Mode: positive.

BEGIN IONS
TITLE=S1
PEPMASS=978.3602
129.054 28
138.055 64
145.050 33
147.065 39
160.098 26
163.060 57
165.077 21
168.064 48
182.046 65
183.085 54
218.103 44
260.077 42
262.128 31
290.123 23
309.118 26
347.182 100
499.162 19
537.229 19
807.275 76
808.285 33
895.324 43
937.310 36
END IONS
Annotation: No annotation. Retention time: 2.7 min.

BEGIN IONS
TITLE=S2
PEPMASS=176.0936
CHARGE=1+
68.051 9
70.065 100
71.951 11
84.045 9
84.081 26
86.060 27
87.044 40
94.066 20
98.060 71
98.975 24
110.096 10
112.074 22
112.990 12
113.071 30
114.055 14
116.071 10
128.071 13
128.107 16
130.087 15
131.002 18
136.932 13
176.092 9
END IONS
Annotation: Ion formula C7H14NO4+; adduct and structure open. Retention time: 0.3 min.
Peak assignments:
176.092: precursor
130.087: C6H12NO2+ (CH2O2 lost)
128.071: C6H10NO2+ (CH4O2 lost)
116.071: C5H10NO2+ (C2H4O2 lost)
114.055: C5H8NO2+ (C2H6O2 lost)
112.074: C6H10NO+ (CH2O2 + H2O lost)
98.060: C5H8NO+ (C2H6O3 lost)
94.066: C6H8N+ (CH6O4 lost)
87.044: C4H7O2+ (C3H7NO2 lost)
86.060: C4H8NO+ (C3H6O3 lost)
84.081: C5H10N+ (C2H4O4 lost)
84.045: C4H6NO+ (C3H8O3 lost)
70.065: C4H8N+ (C3H6O4 lost)
68.051: C4H6N+ (C3H8O4 lost)

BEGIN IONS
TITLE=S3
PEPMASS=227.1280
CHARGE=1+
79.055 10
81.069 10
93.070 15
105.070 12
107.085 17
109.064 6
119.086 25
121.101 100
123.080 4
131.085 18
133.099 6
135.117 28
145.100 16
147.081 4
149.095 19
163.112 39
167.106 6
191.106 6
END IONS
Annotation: Ion C12H19O4+, likely [M+H]+ of C12H18O4; structure open. Retention time: 3.2 min.
Possible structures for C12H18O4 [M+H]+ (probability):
12-hydroxyjasmonic acid, O=C(O)CC1CCC(=O)C1CC=CCCO (16%)
5-[4-(5-oxooxolan-2-yl)butyl]oxolan-2-one, O=C1CCC(CCCCC2CCC(=O)O2)O1 (10%)
3-(2-oxo-1-oxaspiro[4.5]decan-4-yl)propanoic acid, O=C(O)CCC1CC(=O)OC12CCCCC2 (3%)
none of these (71%)
Peak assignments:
191.106: C12H15O2+ (2 H2O lost)
167.106: C10H15O2+ (C2H4O2 lost)
163.112: C11H15O+ (CH2O2 + H2O lost)
149.095: C10H13O+ (C2H6O3 lost)
147.081: C10H11O+ (C2H8O3 lost)
145.100: C11H13+ (CH6O4 lost)
135.117: C10H15+ (C2H4O4 lost)
131.085: C10H11+ (C2H8O4 lost)
123.080: C8H11O+ (C4H8O3 lost)
121.101: C9H13+ (C3H6O4 lost)
119.086: C9H11+ (C3H8O4 lost)
109.064: C7H9O+ (C5H10O3 lost)
107.085: C8H11+ (C4H8O4 lost)
105.070: C8H9+ (C4H10O4 lost)
93.070: C7H9+ (C5H10O4 lost)
81.069: C6H9+ (C6H10O4 lost)
79.055: C6H7+ (C6H12O4 lost)

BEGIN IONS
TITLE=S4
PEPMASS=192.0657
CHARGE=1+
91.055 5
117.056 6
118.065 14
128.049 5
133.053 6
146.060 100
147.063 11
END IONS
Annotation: C10H9NO3, seen as [M+H]+. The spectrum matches 5-hydroxyindole-3-acetic acid, c1c(O)ccc2[nH]cc(CC(=O)O)c12 (MSI level 2). The spectrum does not separate it from (2-oxo-2,3-dihydro-1H-indol-3-yl)acetic acid (O=C(O)CC1C(=O)Nc2ccccc21). Compound class: Organoheterocyclic compounds > Indoles and derivatives. Retention time: 2.6 min.
Peak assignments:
146.060: C9H8NO+ (CH2O2 lost)
118.065: C8H8N+ (C2H2O3 lost)
91.055: C7H7+ (C3H3NO3 lost)

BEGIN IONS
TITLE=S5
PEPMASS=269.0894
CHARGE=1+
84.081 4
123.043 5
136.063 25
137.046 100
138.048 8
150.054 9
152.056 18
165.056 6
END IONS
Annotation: Formula C10H12N4O5, ion [M+H]+. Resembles Inosine (OCC1OC(n2cnc3c(O)ncnc32)C(O)C1O) but not peak for peak; possibly an isomer. The spectrum does not separate it from Allopurinol riboside (OCC1OC(n2ncc3c(O)ncnc32)C(O)C1O). Compound class: Purine nucleosides. Retention time: 0.5 min.
Peak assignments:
137.046: C5H5N4O+ (C5H8O4 lost)

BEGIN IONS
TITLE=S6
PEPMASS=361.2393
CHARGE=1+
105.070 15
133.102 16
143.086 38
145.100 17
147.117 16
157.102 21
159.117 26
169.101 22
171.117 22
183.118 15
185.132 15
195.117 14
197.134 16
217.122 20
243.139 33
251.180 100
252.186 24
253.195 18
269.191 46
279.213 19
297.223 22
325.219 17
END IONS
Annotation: Ion formula C22H33O4+; adduct and structure open. Retention time: 4.6 min.
Peak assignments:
325.219: C22H29O2+ (2 H2O lost)
297.223: C21H29O+ (CH2O2 + H2O lost)
279.213: C21H27+ (CH6O4 lost)
269.191: C19H25O+ (C3H8O3 lost)
253.195: C19H25+ (C3H8O4 lost)
251.180: C19H23+ (C3H10O4 lost)
243.139: C16H19O2+ (C6H14O2 lost)
217.122: C14H17O2+ (C8H16O2 lost)
197.134: C15H17+ (C7H16O4 lost)
195.117: C15H15+ (C7H18O4 lost)
185.132: C14H17+ (C8H16O4 lost)
183.118: C14H15+ (C8H18O4 lost)
171.117: C13H15+ (C9H18O4 lost)
169.101: C13H13+ (C9H20O4 lost)
159.117: C12H15+
157.102: C12H13+
147.117: C11H15+
145.100: C11H13+
143.086: C11H11+
133.102: C10H13+
105.070: C8H9+

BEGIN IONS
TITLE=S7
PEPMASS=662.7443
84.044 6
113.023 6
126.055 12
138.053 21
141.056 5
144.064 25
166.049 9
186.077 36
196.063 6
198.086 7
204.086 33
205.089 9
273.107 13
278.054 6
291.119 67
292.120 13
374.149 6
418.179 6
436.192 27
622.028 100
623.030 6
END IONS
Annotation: No confident match or formula. Retention time: 0.9 min.

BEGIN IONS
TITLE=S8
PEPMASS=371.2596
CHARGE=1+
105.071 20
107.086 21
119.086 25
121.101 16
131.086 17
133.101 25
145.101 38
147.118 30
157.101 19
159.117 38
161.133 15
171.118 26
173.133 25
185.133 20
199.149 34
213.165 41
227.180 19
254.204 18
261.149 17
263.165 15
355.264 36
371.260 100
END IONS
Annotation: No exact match. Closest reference: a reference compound, CC(CC(O)C(=O)O)C1CCC2C3C(O)CC4CC(O)CCC4(C)C3CCC12C ([M+H-2H2O]+ 373.2737), shifted by -2.0157 (-H2). That gives C24H35O3+. The formula is firmer than the structure. Retention time: 4.7 min.
Peak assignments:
371.260: precursor
263.165: C16H23O3+ (C8H12 lost)
261.149: C16H21O3+ (C8H14 lost)
227.180: C17H23+ (C7H12O3 lost)
213.165: C16H21+ (C8H14O3 lost)
199.149: C15H19+ (C9H16O3 lost)
185.133: C14H17+ (C10H18O3 lost)
173.133: C13H17+ (C11H18O3 lost)
171.118: C13H15+
161.133: C12H17+
159.117: C12H15+
157.101: C12H13+
147.118: C11H15+
145.101: C11H13+
133.101: C10H13+
131.086: C10H11+
121.101: C9H13+
119.086: C9H11+
107.086: C8H11+
105.071: C8H9+

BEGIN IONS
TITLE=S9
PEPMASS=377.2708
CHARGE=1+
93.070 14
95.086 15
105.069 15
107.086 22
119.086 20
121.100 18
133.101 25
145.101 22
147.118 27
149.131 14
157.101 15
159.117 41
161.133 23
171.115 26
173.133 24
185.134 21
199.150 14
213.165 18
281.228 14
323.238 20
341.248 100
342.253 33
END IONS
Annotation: Ion formula C23H37O4+; adduct and structure open. Class: Steroids and steroid derivatives. Retention time: 4.5 min.
Peak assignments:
341.248: C23H33O2+ (2 H2O lost)
323.238: C23H31O+ (3 H2O lost)
281.228: C21H29+ (C2H8O4 lost)
213.165: C16H21+ (C7H16O4 lost)
199.150: C15H19+ (C8H18O4 lost)
185.134: C14H17+ (C9H20O4 lost)
173.133: C13H17+
161.133: C12H17+
159.117: C12H15+
157.101: C12H13+
149.131: C11H17+
147.118: C11H15+
145.101: C11H13+
133.101: C10H13+
121.100: C9H13+
119.086: C9H11+
107.086: C8H11+
105.069: C8H9+
95.086: C7H11+
93.070: C7H9+

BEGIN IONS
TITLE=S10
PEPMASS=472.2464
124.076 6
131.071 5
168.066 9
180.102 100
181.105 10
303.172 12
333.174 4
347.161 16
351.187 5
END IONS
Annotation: Unknown. Retention time: 4.3 min.

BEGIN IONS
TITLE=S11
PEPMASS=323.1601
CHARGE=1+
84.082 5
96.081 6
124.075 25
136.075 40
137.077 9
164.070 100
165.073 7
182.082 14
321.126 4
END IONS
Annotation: Ion formula C16H23N2O5+; adduct and structure open. Retention time: 3.4 min.
Peak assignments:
182.082: C9H12NO3+ (C7H11NO2 lost)
164.070: C9H10NO2+ (C7H13NO3 lost)
136.075: C8H10NO+ (C8H13NO4 lost)
124.075: C7H10NO+ (C9H13NO4 lost)
96.081: C6H10N+
84.082: C5H10N+

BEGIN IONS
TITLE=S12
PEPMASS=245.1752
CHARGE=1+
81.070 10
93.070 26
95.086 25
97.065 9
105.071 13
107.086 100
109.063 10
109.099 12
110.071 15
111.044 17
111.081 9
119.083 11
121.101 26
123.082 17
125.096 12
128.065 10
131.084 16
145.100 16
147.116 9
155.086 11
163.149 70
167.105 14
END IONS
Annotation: Ion C13H25O4+, likely [M+H]+ of C13H24O4; structure open. Retention time: 3.6 min.
Peak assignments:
167.105: C10H15O2+ (C3H10O2 lost)
163.149: C12H19+ (CH6O4 lost)
147.116: C11H15+ (C2H10O4 lost)
145.100: C11H13+ (C2H12O4 lost)
131.084: C10H11+ (C3H14O4 lost)
125.096: C8H13O+ (C5H12O3 lost)
123.082: C8H11O+ (C5H14O3 lost)
121.101: C9H13+ (C4H12O4 lost)
111.081: C7H11O+ (C6H14O3 lost)
111.044: C6H7O2+ (C7H18O2 lost)
107.086: C8H11+ (C5H14O4 lost)
105.071: C8H9+ (C5H16O4 lost)
97.065: C6H9O+ (C7H16O3 lost)
95.086: C7H11+ (C6H14O4 lost)
93.070: C7H9+ (C6H16O4 lost)
81.070: C6H9+ (C7H16O4 lost)

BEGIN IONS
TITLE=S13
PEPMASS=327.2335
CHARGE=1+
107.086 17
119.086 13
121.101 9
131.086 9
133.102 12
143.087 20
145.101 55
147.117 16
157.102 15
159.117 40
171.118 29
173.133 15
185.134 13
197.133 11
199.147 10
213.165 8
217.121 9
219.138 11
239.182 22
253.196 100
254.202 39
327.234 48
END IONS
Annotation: Best ion formula, uncertain: C22H31O2+. Retention time: 4.9 min.
Peak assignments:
327.234: precursor
253.196: C19H25+ (C3H6O2 lost)
239.182: C18H23+ (C4H8O2 lost)
219.138: C14H19O2+ (C8H12 lost)
217.121: C14H17O2+ (C8H14 lost)
213.165: C16H21+ (C6H10O2 lost)
199.147: C15H19+ (C7H12O2 lost)
197.133: C15H17+ (C7H14O2 lost)
185.134: C14H17+ (C8H14O2 lost)
173.133: C13H17+ (C9H14O2 lost)
171.118: C13H15+ (C9H16O2 lost)
159.117: C12H15+ (C10H16O2 lost)
157.102: C12H13+ (C10H18O2 lost)
147.117: C11H15+ (C11H16O2 lost)
145.101: C11H13+ (C11H18O2 lost)
143.087: C11H11+ (C11H20O2 lost)
133.102: C10H13+ (C12H18O2 lost)
131.086: C10H11+ (C12H20O2 lost)
121.101: C9H13+
119.086: C9H11+
107.086: C8H11+

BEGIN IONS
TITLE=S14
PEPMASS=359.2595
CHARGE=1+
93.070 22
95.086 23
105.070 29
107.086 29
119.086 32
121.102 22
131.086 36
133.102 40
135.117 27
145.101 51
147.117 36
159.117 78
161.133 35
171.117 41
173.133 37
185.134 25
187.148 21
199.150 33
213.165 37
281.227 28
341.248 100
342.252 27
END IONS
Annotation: Ion formula C23H35O3+; adduct and structure open. Class: Steroids and steroid derivatives. Retention time: 4.5 min.
Peak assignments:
341.248: C23H33O2+ (H2O lost)
281.227: C21H29+ (C2H6O3 lost)
213.165: C16H21+ (C7H14O3 lost)
199.150: C15H19+ (C8H16O3 lost)
187.148: C14H19+ (C9H16O3 lost)
185.134: C14H17+ (C9H18O3 lost)
173.133: C13H17+ (C10H18O3 lost)
171.117: C13H15+ (C10H20O3 lost)
161.133: C12H17+ (C11H18O3 lost)
159.117: C12H15+
147.117: C11H15+
145.101: C11H13+
135.117: C10H15+
133.102: C10H13+
131.086: C10H11+
121.102: C9H13+
119.086: C9H11+
107.086: C8H11+
105.070: C8H9+
95.086: C7H11+
93.070: C7H9+

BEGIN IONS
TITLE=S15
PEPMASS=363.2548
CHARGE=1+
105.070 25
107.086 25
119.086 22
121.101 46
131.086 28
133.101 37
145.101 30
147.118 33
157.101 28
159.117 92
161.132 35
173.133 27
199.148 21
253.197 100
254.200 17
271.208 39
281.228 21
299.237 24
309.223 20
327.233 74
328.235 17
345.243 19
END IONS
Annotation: Ion C22H35O4+, likely [M+H]+ of C22H34O4; structure open. Class: Steroids and steroid derivatives. Retention time: 4.6 min.
Possible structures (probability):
Dinorhyocholic acid, CC(C(=O)O)C1CCC2C3C(O)C(O)C4CC(O)CCC4(C)C3CCC12C as [M+H-H2O]+ (12%)
CC1C(=O)OC2CC3C4CCC5CC(O)C(O)CC5(C)C4CCC3(C)C21 as [M+H]+ (9%)
CC(C(=O)O)C1CCC2C3CCC4CC(O)CCC4(C)C3C(=O)CC12C as [M+H]+ (8%)
Dinoravicholic acid, CC(C(=O)O)C1C(O)CC2C3C(O)CC4CC(O)CCC4(C)C3CCC21C as [M+H-H2O]+ (7%)
none of these (64%)
Peak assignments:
345.243: C22H33O3+ (H2O lost)
327.233: C22H31O2+ (2 H2O lost)
309.223: C22H29O+ (3 H2O lost)
299.237: C21H31O+ (CH2O2 + H2O lost)
281.228: C21H29+ (CH6O4 lost)
271.208: C19H27O+ (C3H8O3 lost)
253.197: C19H25+ (C3H10O4 lost)
199.148: C15H19+ (C7H16O4 lost)
173.133: C13H17+ (C9H18O4 lost)
161.132: C12H17+
159.117: C12H15+
157.101: C12H13+
147.118: C11H15+
145.101: C11H13+
133.101: C10H13+
131.086: C10H11+
121.101: C9H13+
119.086: C9H11+
107.086: C8H11+
105.070: C8H9+

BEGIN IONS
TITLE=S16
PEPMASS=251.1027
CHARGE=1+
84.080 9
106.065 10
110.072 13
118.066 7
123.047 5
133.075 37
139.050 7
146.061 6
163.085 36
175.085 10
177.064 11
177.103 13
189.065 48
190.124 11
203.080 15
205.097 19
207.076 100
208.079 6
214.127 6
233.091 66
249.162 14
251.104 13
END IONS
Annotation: Ion formula C12H15N2O4+; adduct and structure open. Retention time: 2.6 min.
Peak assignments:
251.104: precursor
233.091: C12H13N2O3+ (H2O lost)
207.076: C10H11N2O3+ (C2H4O lost)
205.097: C11H13N2O2+ (CH2O2 lost)
203.080: C11H11N2O2+ (CH4O2 lost)
189.065: C10H9N2O2+ (C2H6O2 lost)
177.103: C10H13N2O+ (C2H2O3 lost)
177.064: C9H9N2O2+ (C3H6O2 lost)
163.085: C9H11N2O+ (C3H4O3 lost)
146.061: C9H8NO+ (C3H7NO3 lost)
139.050: C6H7N2O2+ (C6H8O2 lost)
133.075: C8H9N2+ (C4H6O4 lost)
118.066: C8H8N+ (C4H7NO4 lost)
106.065: C7H8N+ (C5H7NO4 lost)
84.080: C5H10N+ (C7H5NO4 lost)

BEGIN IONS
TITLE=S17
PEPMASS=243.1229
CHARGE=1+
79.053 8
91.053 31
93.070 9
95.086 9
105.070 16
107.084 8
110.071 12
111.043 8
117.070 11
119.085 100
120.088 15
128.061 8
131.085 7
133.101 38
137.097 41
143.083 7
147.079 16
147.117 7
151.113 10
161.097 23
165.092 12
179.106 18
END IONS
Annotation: Ion C12H19O5+, likely [M+H]+ of C12H18O5; structure open. Retention time: 3.3 min.
Peak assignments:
179.106: C11H15O2+ (CH2O2 + H2O lost)
165.092: C10H13O2+ (C2H6O3 lost)
161.097: C11H13O+ (CH6O4 lost)
151.113: C10H15O+ (C2H4O4 lost)
147.117: C11H15+ (CH4O5 lost)
137.097: C9H13O+ (C3H6O4 lost)
133.101: C10H13+ (C2H6O5 lost)
131.085: C10H11+ (C2H8O5 lost)
119.085: C9H11+ (C3H8O5 lost)
117.070: C9H9+ (C3H10O5 lost)
111.043: C6H7O2+ (C6H12O3 lost)
107.084: C8H11+ (C4H8O5 lost)
105.070: C8H9+ (C4H10O5 lost)
95.086: C7H11+ (C5H8O5 lost)
93.070: C7H9+ (C5H10O5 lost)
91.053: C7H7+ (C5H12O5 lost)
79.053: C6H7+ (C6H12O5 lost)

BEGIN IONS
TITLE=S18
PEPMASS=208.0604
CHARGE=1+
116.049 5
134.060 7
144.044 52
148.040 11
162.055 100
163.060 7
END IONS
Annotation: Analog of (2-oxo-2,3-dihydro-1H-indol-3-yl)acetic acid (O=C(O)CC1C(=O)Nc2ccccc21); mass difference +15.9949, +O. Formula C10H9NO4, [M+H]+. Likely change: an extra oxygen (hydroxylated or oxidized form). The link is tentative. Retention time: 1.0 min.
Peak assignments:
162.055: C9H8NO2+ (CH2O2 lost)
148.040: C8H6NO2+ (C2H4O2 lost)
144.044: C9H6NO+ (CH2O2 + H2O lost)
134.060: C8H8NO+ (C2H2O3 lost)

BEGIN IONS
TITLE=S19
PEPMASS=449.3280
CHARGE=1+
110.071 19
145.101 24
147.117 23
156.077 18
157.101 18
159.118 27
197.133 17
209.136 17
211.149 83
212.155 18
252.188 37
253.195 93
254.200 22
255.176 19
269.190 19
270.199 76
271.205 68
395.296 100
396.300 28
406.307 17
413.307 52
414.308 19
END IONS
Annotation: Ion formula C27H45O5+; adduct and structure open. Class: Steroids and steroid derivatives. Retention time: 4.6 min.
Possible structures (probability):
CC(CCCC(C)C1C(O)CC2C3C(O)CC4CC(O)CCC4(C)C3CC(O)C21C)C(=O)O as [M+H-H2O]+ (15%)
7beta,12alpha-Dihydroxy-3-oxo-5beta-cholestan-26-oic acid, CC(CCCC(C)C1CCC2C3C(O)CC4CC(=O)CCC4(C)C3CC(O)C12C)C(=O)O as [M+H]+ (7%)
none of these (78%)
Peak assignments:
413.307: C27H41O3+ (2 H2O lost)
395.296: C27H39O2+ (3 H2O lost)
271.205: C19H27O+ (C8H18O4 lost)
211.149: C16H19+
197.133: C15H17+
159.118: C12H15+
157.101: C12H13+
147.117: C11H15+
145.101: C11H13+

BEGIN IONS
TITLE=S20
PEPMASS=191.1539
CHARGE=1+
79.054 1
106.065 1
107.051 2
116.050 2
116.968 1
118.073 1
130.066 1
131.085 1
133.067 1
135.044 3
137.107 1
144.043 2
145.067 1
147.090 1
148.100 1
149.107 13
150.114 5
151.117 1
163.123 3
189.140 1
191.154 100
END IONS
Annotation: Ion formula C12H19N2+; adduct and structure open. Retention time: 2.7 min.
Peak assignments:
191.154: precursor
163.123: C10H15N2+ (C2H4 lost)
149.107: C9H13N2+ (C3H6 lost)
137.107: C8H13N2+ (C4H6 lost)
131.085: C10H11+ (C2H8N2 lost)
106.065: C7H8N+ (C5H11N lost)
79.054: C6H7+ (C6H12N2 lost)

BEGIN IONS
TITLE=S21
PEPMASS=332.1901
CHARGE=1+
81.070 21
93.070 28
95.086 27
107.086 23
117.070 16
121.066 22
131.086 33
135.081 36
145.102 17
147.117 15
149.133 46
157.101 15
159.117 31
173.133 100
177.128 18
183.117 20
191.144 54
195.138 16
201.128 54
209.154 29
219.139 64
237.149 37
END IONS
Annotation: Ion formula C16H30NO4S+; adduct and structure open. Retention time: 4.2 min.
Peak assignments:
237.149: C14H21O3+ (C2H9NOS lost)
219.139: C14H19O2+ (C2H11NO2S lost)
209.154: C13H21O2+ (C3H9NO2S lost)
201.128: C14H17O+ (C2H13NO3S lost)
195.138: C12H19O2+ (C4H11NO2S lost)
191.144: C13H19O+ (C3H11NO3S lost)
183.117: C14H15+ (C2H15NO4S lost)
177.128: C12H17O+ (C4H13NO3S lost)
173.133: C13H17+ (C3H13NO4S lost)
159.117: C12H15+ (C4H15NO4S lost)
157.101: C12H13+ (C4H17NO4S lost)
149.133: C11H17+ (C5H13NO4S lost)
147.117: C11H15+ (C5H15NO4S lost)
145.102: C11H13+ (C5H17NO4S lost)
135.081: C9H11O+ (C7H19NO3S lost)
131.086: C10H11+
121.066: C8H9O+
117.070: C9H9+
107.086: C8H11+
95.086: C7H11+
93.070: C7H9+
81.070: C6H9+

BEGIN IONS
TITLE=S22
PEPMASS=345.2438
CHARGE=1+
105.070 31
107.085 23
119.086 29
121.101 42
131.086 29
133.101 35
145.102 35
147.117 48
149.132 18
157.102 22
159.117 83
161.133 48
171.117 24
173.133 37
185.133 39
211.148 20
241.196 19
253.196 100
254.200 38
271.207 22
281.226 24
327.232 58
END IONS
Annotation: Ion formula C22H33O3+; adduct and structure open. Retention time: 4.6 min.
Peak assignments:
327.232: C22H31O2+ (H2O lost)
281.226: C21H29+ (CH2O2 + H2O lost)
271.207: C19H27O+ (C3H6O2 lost)
253.196: C19H25+ (C3H8O3 lost)
241.196: C18H25+ (C4H8O3 lost)
211.148: C16H19+ (C6H14O3 lost)
185.133: C14H17+ (C8H16O3 lost)
173.133: C13H17+ (C9H16O3 lost)
171.117: C13H15+ (C9H18O3 lost)
161.133: C12H17+ (C10H16O3 lost)
159.117: C12H15+ (C10H18O3 lost)
157.102: C12H13+ (C10H20O3 lost)
149.132: C11H17+ (C11H16O3 lost)
147.117: C11H15+ (C11H18O3 lost)
145.102: C11H13+
133.101: C10H13+
131.086: C10H11+
121.101: C9H13+
119.086: C9H11+
107.085: C8H11+
105.070: C8H9+

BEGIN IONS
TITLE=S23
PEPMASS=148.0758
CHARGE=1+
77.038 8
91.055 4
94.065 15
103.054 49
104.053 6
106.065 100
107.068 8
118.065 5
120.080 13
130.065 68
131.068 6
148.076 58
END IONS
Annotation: Ion formula C9H10NO+; adduct and structure open. Class: Quinolines and derivatives. Retention time: 3.5 min.
Peak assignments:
148.076: precursor
130.065: C9H8N+ (H2O lost)
120.080: C8H10N+ (CO lost)
118.065: C8H8N+ (CH2O lost)
106.065: C7H8N+ (C2H2O lost)
103.054: C8H7+ (CH3NO lost)
94.065: C6H8N+ (C3H2O lost)
91.055: C7H7+ (C2H3NO lost)
77.038: C6H5+ (C3H5NO lost)

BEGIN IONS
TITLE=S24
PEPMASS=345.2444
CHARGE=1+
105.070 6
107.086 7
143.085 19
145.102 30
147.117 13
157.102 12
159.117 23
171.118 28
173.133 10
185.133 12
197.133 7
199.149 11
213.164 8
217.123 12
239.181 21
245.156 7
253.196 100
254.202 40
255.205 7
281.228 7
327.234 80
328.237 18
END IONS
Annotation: Level 3: related to the [M+H-2H2O]+ ion of a known compound, CC(CCCC(=O)O)C1CCC2C3C(O)CC4CC(O)CCC4(C)C3CC(O)C12C, with -C3H6 (-42.0470 Da). That gives C22H33O3+. The scaffold is a hypothesis. Retention time: 4.9 min.
Peak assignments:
327.234: C22H31O2+ (H2O lost)
253.196: C19H25+ (C3H8O3 lost)
245.156: C16H21O2+ (C6H12O lost)
239.181: C18H23+ (C4H10O3 lost)
217.123: C14H17O2+ (C8H16O lost)
213.164: C16H21+ (C6H12O3 lost)
199.149: C15H19+ (C7H14O3 lost)
197.133: C15H17+ (C7H16O3 lost)
185.133: C14H17+ (C8H16O3 lost)
173.133: C13H17+ (C9H16O3 lost)
171.118: C13H15+ (C9H18O3 lost)
159.117: C12H15+ (C10H18O3 lost)
157.102: C12H13+ (C10H20O3 lost)
147.117: C11H15+ (C11H18O3 lost)
145.102: C11H13+
143.085: C11H11+
107.086: C8H11+
105.070: C8H9+

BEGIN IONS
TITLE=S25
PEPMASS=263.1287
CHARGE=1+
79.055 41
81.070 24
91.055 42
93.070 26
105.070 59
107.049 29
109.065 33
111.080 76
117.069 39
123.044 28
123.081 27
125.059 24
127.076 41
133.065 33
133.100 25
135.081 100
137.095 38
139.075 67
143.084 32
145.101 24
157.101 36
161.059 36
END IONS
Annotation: Ion formula C15H19O4+; adduct and structure open. Retention time: 3.9 min.
Peak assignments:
161.059: C10H9O2+ (C5H10O2 lost)
157.101: C12H13+ (C3H6O4 lost)
145.101: C11H13+ (C4H6O4 lost)
143.084: C11H11+ (C4H8O4 lost)
139.075: C8H11O2+ (C7H8O2 lost)
137.095: C9H13O+ (C6H6O3 lost)
135.081: C9H11O+ (C6H8O3 lost)
133.100: C10H13+ (C5H6O4 lost)
133.065: C9H9O+ (C6H10O3 lost)
127.076: C7H11O2+ (C8H8O2 lost)
125.059: C7H9O2+ (C8H10O2 lost)
123.081: C8H11O+ (C7H8O3 lost)
117.069: C9H9+ (C6H10O4 lost)
111.080: C7H11O+ (C8H8O3 lost)
109.065: C7H9O+ (C8H10O3 lost)
107.049: C7H7O+ (C8H12O3 lost)
105.070: C8H9+ (C7H10O4 lost)
93.070: C7H9+ (C8H10O4 lost)
91.055: C7H7+ (C8H12O4 lost)
81.070: C6H9+ (C9H10O4 lost)
79.055: C6H7+ (C9H12O4 lost)

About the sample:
Source: Mus musculus
Acquired on: maXis
Preparation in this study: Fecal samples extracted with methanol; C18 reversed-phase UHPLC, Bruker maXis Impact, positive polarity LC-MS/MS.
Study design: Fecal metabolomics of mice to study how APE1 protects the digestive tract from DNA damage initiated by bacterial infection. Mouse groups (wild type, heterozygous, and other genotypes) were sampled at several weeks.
Extract: methanol
Method: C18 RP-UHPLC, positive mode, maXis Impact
Material: feces
Title: SEED Mouse Fecal
